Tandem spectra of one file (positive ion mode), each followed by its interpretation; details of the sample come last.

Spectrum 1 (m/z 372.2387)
strong (>30%): 81.070 [C6H9+] 372.239 [C19H34NO6+ precursor]
medium (5-30%): 60.081 [C3H10N+] 67.055 [C5H7+] 85.029 [C4H5O2+] 105.070 [C8H9+] 123.117 [C9H15+] 133.101 [C10H13+] 151.112 [C10H15O+] 169.122 [C10H17O2+]
-> acylcarnitine; CAR 12:2;O2; C19H33NO6; [M+H]+. Elutes at 2.6 min.

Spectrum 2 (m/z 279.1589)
strong (>30%): 165.091 [C10H13O2+] 243.138 [C16H19O2+ loss of 2 H2O] 261.149 [C16H21O3+ loss of H2O]
medium (5-30%): 183.117 [C14H15+ loss of C2H8O4] 197.133 [C15H17+ loss of CH6O4] 201.128 [C14H17O+ loss of C2H6O3] 215.144 [C15H19O+ loss of CH2O2 + H2O] 219.139 [C14H19O2+ loss of C2H4O2] 225.129 [C16H17O+ loss of 3 H2O] 279.159 [C16H23O4+ precursor]
-> Ion formula C16H23O4+; adduct and structure open. Estimated probability 1.00. Elutes at 2.6 min.

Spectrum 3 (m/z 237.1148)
strong (>30%): 95.086 [C7H11+] 109.101 [C8H13+] 155.107 [C9H15O2+ loss of C4H2O2] 219.138
medium (5-30%): 67.055 [C5H7+] 81.070 [C6H9+] 93.070 [C7H9+] 135.081 [C9H11O+] 137.096 [C9H13O+] 173.133
-> Ion formula C13H17O4+; adduct and structure open. Estimated probability 0.90. Elutes at 2.6 min.

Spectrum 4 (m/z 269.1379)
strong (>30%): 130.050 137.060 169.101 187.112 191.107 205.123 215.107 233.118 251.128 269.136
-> Unknown. Elutes at 2.6 min.

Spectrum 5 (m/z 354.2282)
strong (>30%): 85.029 [C4H5O2+] 133.101 [C10H13+] 354.228 [C19H32NO5+ precursor]
medium (5-30%): 60.081 [C3H10N+] 91.054 [C7H7+] 105.070 [C8H9+] 142.032 147.117 [C11H15+] 170.027 175.112 [C12H15O+]
-> CAR 12:3;O, C19H31NO5, [M+H]+; acylcarnitine by its class-specific fragments. Elutes at 2.7 min.

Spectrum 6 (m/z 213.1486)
strong (>30%): 81.070 [C6H9+] 93.070 [C7H9+] 95.086 [C7H11+] 107.086 [C8H11+] 113.096 [C7H13O+] 121.101 [C9H13+ loss of C3H8O3] 135.117 [C10H15+ loss of C2H6O3] 149.133 [C11H17+ loss of CH2O2 + H2O] 150.008 177.128 [C12H17O+ loss of 2 H2O]
-> Ion formula C12H21O3+; adduct and structure open. Estimated probability 1.00. Elutes at 2.7 min.

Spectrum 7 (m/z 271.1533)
strong (>30%): 85.029 [C4H5O2+] 189.128 [C13H17O+ loss of CH6O4] 217.123 [C14H17O2+ loss of 3 H2O] 235.133 [C14H19O3+ loss of 2 H2O]
medium (5-30%): 111.081 [C7H11O+] 130.050 171.117 [C13H15+] 193.123 [C12H17O2+ loss of C2H6O3] 213.112 [C11H17O4+ loss of C3H6O] 271.151
-> Ion formula C14H23O5+; adduct and structure open. Another ion of the same compound would help confirm this. Estimated probability 0.93. Elutes at 2.6 min.

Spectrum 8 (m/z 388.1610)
strong (>30%): 177.091 [C11H13O2+]
medium (5-30%): 85.029 [C4H5O2+] 121.101 [C9H13+] 133.065 [C9H9O+] 141.018 [C6H5O4+] 149.096 [C10H13O+] 167.107 [C10H15O2+] 178.094 195.102 [C11H15O3+]
weak (<5%): 201.091
-> C17H26NO9+; most likely C17H22O9 as [M+NH4]+. No structure assigned. Estimated probability 0.99. Elutes at 2.6 min.

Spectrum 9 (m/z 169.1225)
strong (>30%): 81.070 [C6H9+ loss of C4H8O2] 95.013 95.086 [C7H11+ loss of C3H6O2] 109.101 [C8H13+ loss of C2H4O2] 123.081 [C8H11O+ loss of C2H6O] 123.117 [C9H15+ loss of CH2O2]
medium (5-30%): 67.055 [C5H7+] 124.039 133.101 [C10H13+ loss of 2 H2O] 151.076
-> Ion formula C10H17O2+; adduct and structure open. Estimated probability 1.00. Elutes at 2.6 min.

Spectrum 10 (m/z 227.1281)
strong (>30%): 121.101 [C9H13+] 131.086 [C10H11+ loss of C2H8O4] 145.101 [C11H13+ loss of CH6O4] 149.096 [C10H13O+ loss of C2H6O3] 163.112 [C11H15O+ loss of CH2O2 + H2O] 173.096 [C12H13O+ loss of 3 H2O] 191.107 [C12H15O2+ loss of 2 H2O] 209.117 [C12H17O3+ loss of H2O]
medium (5-30%): 81.070 [C6H9+] 107.049 [C7H7O+]
-> Ion formula C12H19O4+; adduct and structure open. Estimated probability 1.00. Elutes at 2.6 min.

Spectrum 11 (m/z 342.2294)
strong (>30%): 85.029 [C4H5O2+] 342.228 [C18H32NO5+ precursor]
medium (5-30%): 60.081 [C3H10N+] 81.070 [C6H9+] 95.086 [C7H11+] 121.101 [C9H13+] 135.117 [C10H15+] 145.101 [C11H13+] 163.112 [C11H15O+] 181.123 [C11H17O2+]
-> acylcarnitine; CAR 11:2;O; C18H31NO5; [M+H]+. The places of the oxygens and of any double bond are not determined. Elutes at 2.6 min.

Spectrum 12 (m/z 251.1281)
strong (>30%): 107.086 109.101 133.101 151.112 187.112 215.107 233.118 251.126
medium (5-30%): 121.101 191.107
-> Unknown. Elutes at 2.6 min.

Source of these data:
Species: Homo sapiens
Instrument: Q Exactive
This injection: extract: methanol; method: C18 positive ESI, Q Exactive; clinical group: healthy; material: urine
Dataset: Amerindians UrbanizationGradient
Keywords: feces, urine, skin, urban
